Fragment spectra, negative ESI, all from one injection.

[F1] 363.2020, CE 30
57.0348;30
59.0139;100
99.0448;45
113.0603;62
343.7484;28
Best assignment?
The ion is C17H31O8-. (p = 0.94). Eluted at 371 s.
Peaks: 113.0603 = C6H9O2-; 99.0448 = C5H7O2-; 59.0139 = C2H3O2-; 57.0348 = C3H5O-

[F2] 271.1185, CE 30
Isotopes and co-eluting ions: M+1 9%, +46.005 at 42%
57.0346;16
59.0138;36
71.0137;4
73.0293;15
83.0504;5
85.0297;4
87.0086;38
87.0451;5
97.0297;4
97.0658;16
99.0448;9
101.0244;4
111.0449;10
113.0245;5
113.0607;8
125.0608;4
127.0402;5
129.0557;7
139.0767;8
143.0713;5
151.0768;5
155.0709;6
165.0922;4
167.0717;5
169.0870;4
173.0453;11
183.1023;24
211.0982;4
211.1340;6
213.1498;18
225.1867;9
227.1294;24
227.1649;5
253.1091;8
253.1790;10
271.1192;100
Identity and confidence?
The ion is C13H19O6-. (p = 0.97). Eluted at 372 s.
Peaks: 271.1192 = C13H19O6- precursor; 227.1294 = C12H19O4- (CO2 lost); 211.0982 = C11H15O4- (C2H4O2 lost); 183.1023 = C10H15O3- (C3H4O3 lost); 173.0453 = C7H9O5- (C6H10O lost); 169.0870 = C9H13O3-; 167.0717 = C9H11O3-; 165.0922 = C10H13O2-; 155.0709 = C8H11O3-; 151.0768 = C9H11O2-; 143.0713 = C7H11O3-; 139.0767 = C8H11O2-; 129.0557 = C6H9O3-; 127.0402 = C6H7O3-; 125.0608 = C7H9O2-; 113.0607 = C6H9O2-; 113.0245 = C5H5O3-; 111.0449 = C6H7O2-; 101.0244 = C4H5O3-; 99.0448 = C5H7O2-; 97.0658 = C6H9O-; 97.0297 = C5H5O2-; 87.0451 = C4H7O2-; 87.0086 = C3H3O3-; 85.0297 = C4H5O2-; 83.0504 = C5H7O-; 73.0293 = C3H5O2-; 71.0137 = C3H3O2-; 59.0138 = C2H3O2-; 57.0346 = C3H5O-

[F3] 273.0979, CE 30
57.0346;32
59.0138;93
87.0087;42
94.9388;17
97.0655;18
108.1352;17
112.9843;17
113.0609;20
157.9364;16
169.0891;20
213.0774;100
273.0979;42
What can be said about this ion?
The ion is C12H17O7-. (p = 0.99). Eluted at 372 s.
Peaks: 273.0979 = C12H17O7- precursor; 213.0774 = C10H13O5- (C2H4O2 lost); 113.0609 = C6H9O2-; 97.0655 = C6H9O-; 87.0087 = C3H3O3-; 59.0138 = C2H3O2-; 57.0346 = C3H5O-

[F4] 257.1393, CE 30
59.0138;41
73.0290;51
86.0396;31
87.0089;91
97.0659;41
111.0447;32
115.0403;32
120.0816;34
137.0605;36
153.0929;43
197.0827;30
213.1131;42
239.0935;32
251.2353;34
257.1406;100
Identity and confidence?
The ion is C13H21O5-. (p = 0.95). Eluted at 372 s.
Peaks: 257.1406 = C13H21O5- precursor; 213.1131 = C11H17O4- (C2H4O lost); 197.0827 = C10H13O4- (C3H8O lost); 153.0929 = C9H13O2-; 137.0605 = C8H9O2-; 115.0403 = C5H7O3-; 111.0447 = C6H7O2-; 97.0659 = C6H9O-; 87.0089 = C3H3O3-; 73.0290 = C3H5O2-; 59.0138 = C2H3O2-

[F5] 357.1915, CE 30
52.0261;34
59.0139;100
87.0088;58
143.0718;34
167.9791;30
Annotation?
The ion is C18H29O7-. (p = 0.98). Eluted at 372 s.
Peaks: 143.0718 = C7H11O3-; 87.0088 = C3H3O3-; 59.0139 = C2H3O2-

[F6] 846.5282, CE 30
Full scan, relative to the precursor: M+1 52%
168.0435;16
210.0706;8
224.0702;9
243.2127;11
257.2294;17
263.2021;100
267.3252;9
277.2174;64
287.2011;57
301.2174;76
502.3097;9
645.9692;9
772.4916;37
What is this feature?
Lipid: PC 37:8 (C45H74NO8P, [M+CH3COO]-). Only the total of carbons and double bonds is known. Eluted at 373 s.
Peaks: 772.4916 = C44H71NO8P- (C3H6O2 lost); 502.3097 = C29H45NO4P-; 301.2174 = C20H29O2-; 287.2011 = C19H27O2-; 277.2174 = C18H29O2-; 263.2021 = C17H27O2-; 243.2127 = C18H27-; 224.0702 = C7H15NO5P-; 168.0435 = C4H11NO4P-

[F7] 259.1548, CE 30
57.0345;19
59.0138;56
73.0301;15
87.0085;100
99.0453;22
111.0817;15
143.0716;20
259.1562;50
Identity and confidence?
The ion is C13H23O5-. (p = 1.00). Eluted at 373 s.
Peaks: 259.1562 = C13H23O5- precursor; 143.0716 = C7H11O3-; 111.0817 = C7H11O-; 99.0453 = C5H7O2-; 87.0085 = C3H3O3-; 73.0301 = C3H5O2-; 59.0138 = C2H3O2-; 57.0345 = C3H5O-

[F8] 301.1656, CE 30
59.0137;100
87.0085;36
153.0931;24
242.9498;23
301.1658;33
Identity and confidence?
The ion is C15H25O6-. (p = 0.98). Eluted at 373 s.
Peaks: 301.1658 = C15H25O6- precursor; 87.0085 = C3H3O3-; 59.0137 = C2H3O2-

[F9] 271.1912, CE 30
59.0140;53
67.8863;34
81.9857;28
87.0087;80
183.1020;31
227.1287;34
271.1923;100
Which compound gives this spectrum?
The ion is C15H27O4-. (p = 0.99). Eluted at 374 s.
Peaks: 271.1923 = C15H27O4- precursor; 227.1287 = C12H19O4- (C3H8 lost); 183.1020 = C10H15O3- (C5H12O lost); 87.0087 = C3H3O3-; 59.0140 = C2H3O2-

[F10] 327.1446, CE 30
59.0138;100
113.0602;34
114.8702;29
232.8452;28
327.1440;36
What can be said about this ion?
The ion is C16H23O7-. (p = 0.92). Eluted at 374 s.
Peaks: 327.1440 = C16H23O7- precursor; 113.0602 = C6H9O2-; 59.0138 = C2H3O2-

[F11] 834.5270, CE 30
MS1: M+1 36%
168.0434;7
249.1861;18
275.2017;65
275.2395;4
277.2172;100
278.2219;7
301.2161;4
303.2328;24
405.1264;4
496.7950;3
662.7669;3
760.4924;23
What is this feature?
Head-group and chain ions give phosphatidylcholine: PC 18:3_18:4, C44H74NO8P, [M+CH3COO]-. Eluted at 374 s.
Peaks: 760.4924 = C43H71NO8P- (C3H6O2 lost); 303.2328 = C20H31O2-; 277.2172 = C18H29O2-; 275.2017 = C18H27O2-; 249.1861 = C16H25O2-; 168.0434 = C4H11NO4P-

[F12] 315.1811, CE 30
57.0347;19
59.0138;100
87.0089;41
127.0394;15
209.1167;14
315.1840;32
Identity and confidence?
The ion is C16H27O6-. (p = 0.99). Eluted at 374 s.
Peaks: 315.1840 = C16H27O6- precursor; 127.0394 = C6H7O3-; 87.0089 = C3H3O3-; 59.0138 = C2H3O2-; 57.0347 = C3H5O-

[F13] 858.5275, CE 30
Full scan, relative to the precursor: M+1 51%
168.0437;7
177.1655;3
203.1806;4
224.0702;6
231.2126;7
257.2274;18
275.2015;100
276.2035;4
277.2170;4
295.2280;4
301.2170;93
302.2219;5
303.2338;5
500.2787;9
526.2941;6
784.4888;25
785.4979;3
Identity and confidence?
[M+CH3COO]- of PC 18:4_20:5, C46H74NO8P (rule-based lipid annotation). Eluted at 375 s.
Peaks: 526.2941 = C27H45NO7P-; 500.2787 = C25H43NO7P-; 303.2338 = C20H31O2-; 301.2170 = C20H29O2-; 295.2280 = C18H31O3-; 277.2170 = C18H29O2-; 275.2015 = C18H27O2-; 257.2274 = C19H29-; 231.2126 = C17H27-; 224.0702 = C7H15NO5P-; 203.1806 = C15H23-; 168.0437 = C4H11NO4P-

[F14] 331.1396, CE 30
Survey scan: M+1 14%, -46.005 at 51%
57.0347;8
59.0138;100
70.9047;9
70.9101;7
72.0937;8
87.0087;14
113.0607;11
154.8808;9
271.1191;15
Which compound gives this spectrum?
The ion is C15H23O8-. (p = 0.99). Eluted at 375 s.
Peaks: 271.1191 = C13H19O6- (C2H4O2 lost); 113.0607 = C6H9O2-; 87.0087 = C3H3O3-; 59.0138 = C2H3O2-; 57.0347 = C3H5O-

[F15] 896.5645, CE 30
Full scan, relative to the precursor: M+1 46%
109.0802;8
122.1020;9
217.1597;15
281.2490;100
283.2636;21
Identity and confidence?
Unknown. Eluted at 375 s.

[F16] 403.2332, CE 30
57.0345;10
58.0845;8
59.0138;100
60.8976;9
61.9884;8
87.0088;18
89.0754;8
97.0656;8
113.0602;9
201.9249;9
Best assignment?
The ion is C20H35O8-. (p = 0.98). Eluted at 376 s.
Peaks: 113.0602 = C6H9O2-; 97.0656 = C6H9O-; 87.0088 = C3H3O3-; 59.0138 = C2H3O2-; 57.0345 = C3H5O-

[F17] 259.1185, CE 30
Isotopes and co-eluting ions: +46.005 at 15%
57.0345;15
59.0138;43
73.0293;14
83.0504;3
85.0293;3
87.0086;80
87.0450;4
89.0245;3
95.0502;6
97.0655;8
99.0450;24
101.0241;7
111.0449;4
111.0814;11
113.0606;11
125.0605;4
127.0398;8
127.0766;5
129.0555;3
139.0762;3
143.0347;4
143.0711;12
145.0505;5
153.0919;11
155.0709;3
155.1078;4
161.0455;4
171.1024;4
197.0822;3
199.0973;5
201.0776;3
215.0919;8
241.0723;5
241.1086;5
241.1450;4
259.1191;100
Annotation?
The ion is C12H19O6-. (p = 0.99). Eluted at 376 s.
Peaks: 259.1191 = C12H19O6- precursor; 241.1086 = C12H17O5- (H2O lost); 215.0919 = C10H15O5- (C2H4O lost); 199.0973 = C10H15O4- (C2H4O2 lost); 197.0822 = C10H13O4- (C2H6O2 lost); 171.1024 = C9H15O3- (C3H4O3 lost); 161.0455 = C6H9O5- (C6H10O lost); 155.1078 = C9H15O2-; 155.0709 = C8H11O3-; 153.0919 = C9H13O2-; 145.0505 = C6H9O4-; 143.0711 = C7H11O3-; 143.0347 = C6H7O4-; 129.0555 = C6H9O3-; 127.0766 = C7H11O2-; 127.0398 = C6H7O3-; 125.0605 = C7H9O2-; 113.0606 = C6H9O2-; 111.0814 = C7H11O-; 111.0449 = C6H7O2-; 101.0241 = C4H5O3-; 99.0450 = C5H7O2-; 97.0655 = C6H9O-; 95.0502 = C6H7O-; 87.0450 = C4H7O2-; 87.0086 = C3H3O3-; 85.0293 = C4H5O2-; 73.0293 = C3H5O2-; 59.0138 = C2H3O2-; 57.0345 = C3H5O-

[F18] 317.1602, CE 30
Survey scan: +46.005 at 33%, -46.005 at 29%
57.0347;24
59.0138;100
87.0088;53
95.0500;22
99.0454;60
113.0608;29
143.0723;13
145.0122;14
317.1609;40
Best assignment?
The ion is C15H25O7-. (p = 0.92). Eluted at 376 s.
Peaks: 317.1609 = C15H25O7- precursor; 143.0723 = C7H11O3-; 113.0608 = C6H9O2-; 99.0454 = C5H7O2-; 95.0500 = C6H7O-; 87.0088 = C3H3O3-; 59.0138 = C2H3O2-; 57.0347 = C3H5O-

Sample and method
Organism: Caenorhabditis elegans
Acquired on: Thermo Orbitrap ID-X Tribrid
Preparation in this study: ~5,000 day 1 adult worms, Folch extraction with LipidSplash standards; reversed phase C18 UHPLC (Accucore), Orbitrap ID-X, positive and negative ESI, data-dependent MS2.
Sample metadata: genotype: wild type; method: negative mode lipidomics, C18; medium: NGM plates with OP50, 51 mM NaCl; time: day 1 adult; material: whole worms (day 1 adults)
Study: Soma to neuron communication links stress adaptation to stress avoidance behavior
